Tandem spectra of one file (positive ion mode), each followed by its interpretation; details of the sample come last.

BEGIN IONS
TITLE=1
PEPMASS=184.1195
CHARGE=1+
71.061 13 C3H7N2+
84.960 1
86.071 3 C3H8N3+ (C4H6N2O lost)
113.082 23 C4H9N4+ (C3H5NO lost)
113.964 3
114.066 37 C4H8N3O+ (C3H6N2 lost)
115.070 2
117.980 1
137.079 1
139.062 14 C5H7N4O+ (C2H7N lost)
149.071 4
167.082 3
167.093 2 C7H11N4O+ (NH3 lost)
184.120 100 C7H14N5O+ precursor
END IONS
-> Likely formula C7H13N5O ([M+H]+, ion C7H14N5O+). (p = 0.97). Retention 20 s.

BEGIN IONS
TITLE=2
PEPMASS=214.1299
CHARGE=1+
72.081 18 C4H10N+
113.082 42 C4H9N4+
128.951 10
130.109 30
133.076 10
137.046 6 C5H5N4O+ (C3H11NO lost)
137.071 12 C7H9N2O+ (CH7N3O lost)
156.124 9 C6H14N5+ (C2H2O2 lost)
161.071 12
179.082 28
182.104 100 C7H12N5O+ (CH4O lost)
183.107 8
197.092 26
214.130 98 C8H16N5O2+ precursor
END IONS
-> Likely formula C8H15N5O2 ([M+H]+, ion C8H16N5O2+). (p = 0.96). Retention 21 s.

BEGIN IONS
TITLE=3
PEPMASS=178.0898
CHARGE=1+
58.066 4 C3H8N+
73.029 5 C3H5O2+
84.081 16 C5H10N+ (C2H6O2S lost)
87.026 7 C4H7S+ (C3H9NO2 lost)
88.022 4 C3H6NS+ (C4H10O2 lost)
102.055 8 C4H8NO2+ (C3H8S lost)
130.086 18 C6H12NO2+ (CH4S lost)
131.974 14
132.084 29 C6H14NS+ (CH2O2 lost)
132.970 4
133.032 100 C5H9O2S+ (C2H7N lost)
134.035 6
149.985 5
178.090 28 C7H16NO2S+ precursor
END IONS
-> Likely formula C7H15NO2S ([M+H]+, ion C7H16NO2S+). (p = 0.97). Retention 22 s.
Possible structures for C7H15NO2S [M+H]+ (probability): 2-(dimethylamino)-4-methylsulfanylbutanoic acid, CSCCC(C(=O)O)N(C)C 0.35 | 2-(ethylamino)-4-methylsulfanylbutanoic acid, CCNC(CCSC)C(=O)O 0.06 | none of these 0.59

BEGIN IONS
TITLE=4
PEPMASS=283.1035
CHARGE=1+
71.086 1
80.948 1
86.060 4
97.101 1
112.076 7 C6H10NO+
113.082 100 C4H9N4+
114.086 2
144.102 2
150.078 7
151.061 47 C6H7N4O+
152.065 3
154.086 8 C8H12NO2+
222.112 2
238.126 1
END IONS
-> Likely formula C11H14N4O5 ([M+H]+, ion C11H15N4O5+). Another ion of the same compound would help confirm this. (p = 0.81). Retention 29 s.

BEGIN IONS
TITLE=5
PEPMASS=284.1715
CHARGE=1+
80.948 2
85.065 1
86.060 5 C4H8NO+
112.051 2
112.076 8 C6H10NO+
113.082 100 C4H9N4+
114.086 4
121.065 1
144.102 1
151.061 2
154.061 4
154.086 8 C8H12NO2+
172.097 1
284.172 77 C12H22N5O3+ precursor
END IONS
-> Level 4: C12H21N5O3 | [M+H]+. Retention 31 s.

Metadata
Source: Homo sapiens
Mass spectrometer: Q Exactive
Study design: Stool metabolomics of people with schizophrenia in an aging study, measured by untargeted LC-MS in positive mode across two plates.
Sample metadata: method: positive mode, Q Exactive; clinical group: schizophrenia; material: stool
Title: Schizophrenia and aging study
Repository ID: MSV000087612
